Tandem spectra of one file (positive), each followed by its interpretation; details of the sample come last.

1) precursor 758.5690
20-100% at m/z 184.074 [C5H15NO4P+].
5-20% at m/z 59.049 [C3H7O+]	86.097 [C5H12N+]	92.002	101.060 [C5H9O2+]	104.104	136.059	184.020	185.072	227.075	247.089	300.067	303.025	318.147	496.343 [C24H51NO7P+]	513.308	518.365	524.263	563.044	585.350	665.218	697.506.
Lipid: PC 34:2 (C42H80NO8P, [M+H]+). Retention time: 413 s.

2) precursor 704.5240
20-100% at m/z 184.073 [C5H15NO4P+]	564.509 [C32H71NO4P+].
5-20% at m/z 104.106	107.083	109.102 [C8H13+]	184.010	185.085	204.130	223.162	306.109 [C12H21NO6P+]	389.140	405.776	407.185 [C18H32O8P+]	408.184	459.243	544.325	563.500 [C36H67O4+]	565.504	570.337	606.552	639.409	693.701.
Composition C38H75NO8P+; not identified further. Likely class: Glycerophospholipids. Retention time: 414 s.

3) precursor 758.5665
20-100% at m/z 184.073 [C5H15NO4P+].
5-20% at m/z 64.915	89.951	170.940	183.075	185.071	244.098 [C14H14NO3+]	249.086	296.914	308.775	367.109	415.249	439.159	526.284	708.908	721.401	758.572 [C42H81NO8P+ precursor].
0-5% at m/z 236.988	339.294	341.310	474.155	739.527.
PC 34:2, C42H80NO8P, [M+H]+; phosphatidylcholine by its class-specific fragments. Retention time: 438 s.

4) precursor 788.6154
20-100% at m/z 184.074 [C5H15NO4P+].
5-20% at m/z 125.001 [C2H6O4P+]	185.075	186.079	187.104	420.238	480.056	575.519	605.551 [C39H73O4+]	605.599	606.548 [C38H72NO4+]	684.417	772.531	788.622 [C44H87NO8P+ precursor].
0-5% at m/z 240.986	264.259	265.246	311.246	417.081	431.316 [C27H43O4+]	628.532	649.612 [C42H81O4+].
phosphatidylcholine; PC 36:1; C44H86NO8P; [M+H]+. Retention time: 495 s.

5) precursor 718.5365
20-100% at m/z 184.074	239.232	575.496	577.517 [C37H69O4+]	578.521.
5-20% at m/z 72.092	81.068	86.098	95.086 [C7H11+]	113.140	163.151	178.109	265.251 [C18H33O+]	308.297 [C20H38NO+]	337.199 [C19H29O5+]	353.268 [C21H37O4+]	388.274	443.267	479.059	576.503	579.526	580.535.
Composition C39H77NO8P+; not identified further. Likely class: Glycerophospholipids. Retention time: 508 s.

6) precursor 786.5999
20-100% at m/z 184.074 [C5H15NO4P+].
5-20% at m/z 124.085	146.982	185.075	341.302 [C21H41O3+]	606.576	666.469	689.646	786.596 [C44H85NO8P+ precursor].
0-5% at m/z 64.085	87.097	125.000	168.873	184.037	285.107	328.146	352.275	473.290	505.373	558.305	601.651	690.652.
Composition C44H85NO8P+; not identified further. Likely class: Glycerophospholipids. Retention time: 521 s.

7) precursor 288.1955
20-100% at m/z 175.061	186.053	188.070 [C11H10NO2+]	288.195 [C18H26NO2+ precursor].
5-20% at m/z 84.044 [C4H6NO+]	91.057	102.919	104.050 [C7H6N+]	137.069	146.062	147.067	158.057	176.071 [C10H10NO2+]	176.093	187.055	187.875	189.076	200.071	202.084	244.141	268.164	286.184.
Composition C18H26NO2+; not identified further. Retention time: 560 s.

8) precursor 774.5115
20-100% at m/z 184.073 [C5H15NO4P+]	774.513 [C44H73NO8P+ precursor].
5-20% at m/z 136.061 [C4H10NO4+]	175.134 [C9H19O3+]	207.065 [C11H11O4+]	243.161 [C13H23O4+]	275.202 [C18H27O2+]	334.167 [C18H24NO5+]	350.163	353.201	409.243	696.488	714.490 [C42H69NO6P+]	757.408	772.487.
0-5% at m/z 98.132	176.143 [C12H18N+]	258.162	297.130 [C22H17O+]	408.239	482.253	717.460.
PC 36:8, C44H72NO8P, [M+H]+; phosphatidylcholine by its class-specific fragments. Sum composition; the individual chains are not resolved. Retention time: 607 s.

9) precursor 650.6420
20-100% at m/z 264.270 [C18H34N+]	265.271	282.279 [C18H36NO+].
5-20% at m/z 96.085	110.099	171.076	182.191 [C12H24N+]	226.968	266.275	279.088	279.297	283.280	292.304	356.117	371.016	435.310	446.265	535.315	632.641	647.305	647.429	648.446.
[M+H]+ of Cer 18:1;O2/24:0, C42H83NO3 (rule-based lipid annotation). Double-bond positions are not determined. Retention time: 632 s.

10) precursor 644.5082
20-100% at m/z 211.063	213.077 [C10H13O5+]	264.269 [C18H34N+]	535.323.
5-20% at m/z 107.048 [C7H7O+]	121.103	149.062	185.083	193.049 [C10H9O4+]	214.080	225.067	231.085 [C10H15O6+]	252.265	262.257	265.270	274.122	282.276	391.285	423.193	588.523 [C34H70NO6+]	641.402	642.688.
hexosylceramide; HexCer 18:1;O2/12:0; C36H69NO8; [M+H]+. Retention time: 668 s.

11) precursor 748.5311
20-100% at m/z 184.072 [C5H15NO4P+]	251.093	576.400 [C30H59NO7P+]	605.549 [C39H73O4+]	688.517	689.514	745.532	748.533 [C43H75NO7P+ precursor].
5-20% at m/z 173.136	184.104	223.098	256.136	278.221	320.159	352.909	572.394	603.533 [C39H71O4+]	606.548 [C38H72NO4+]	616.584	699.419	702.393	744.527.
Formula only (level 4): ion C43H75NO7P+; adduct uncertain. Retention time: 686 s.

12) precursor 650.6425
20-100% at m/z 264.119	264.267 [C18H34N+]	265.272	282.278 [C18H36NO+].
5-20% at m/z 106.036	203.040	230.995	252.268 [C17H34N+]	256.163	263.245	266.273	280.111	310.318	406.184	424.212	463.258	495.258	551.329	552.339	647.436	648.437	648.639.
Fragments are those of a ceramide. Mass fits Cer 18:1;O2/24:0, C42H83NO3, as [M+H]+. Double-bond positions are not determined. Retention time: 691 s.

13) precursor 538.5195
20-100% at m/z 264.269 [C18H34N+]	282.280 [C18H36NO+].
5-20% at m/z 93.070 [C7H9+]	252.264	265.272	266.272	281.298	283.283	284.286	318.786.
0-5% at m/z 80.058	82.066 [C5H8N+]	83.083	107.085	109.103	136.117	152.961	198.240	239.237 [C16H31O+]	263.260	334.173	536.611.
ceramide; Cer 18:1;O2/16:0; C34H67NO3; [M+H]+. Double-bond positions are not determined. Retention time: 699 s.

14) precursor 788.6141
20-100% at m/z 184.074	185.075.
5-20% at m/z 90.978	123.037	137.144	151.020	185.101	199.018	237.218	280.896	306.892	338.181	485.038	494.973	498.145	549.821	588.610 [C40H78NO+]	606.560	648.599	676.628 [C43H82NO4+]	687.624	711.700.
phosphatidylcholine; PC 36:1; C44H86NO8P; [M+H]+. Retention time: 799 s.

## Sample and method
Source given for the study: Homo sapiens
MS platform: maXis
Preparation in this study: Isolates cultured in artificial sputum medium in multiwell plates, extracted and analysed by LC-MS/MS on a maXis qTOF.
Material: culture
Medium: artificial sputum medium
Project: CF Strains ASM Media
Accession: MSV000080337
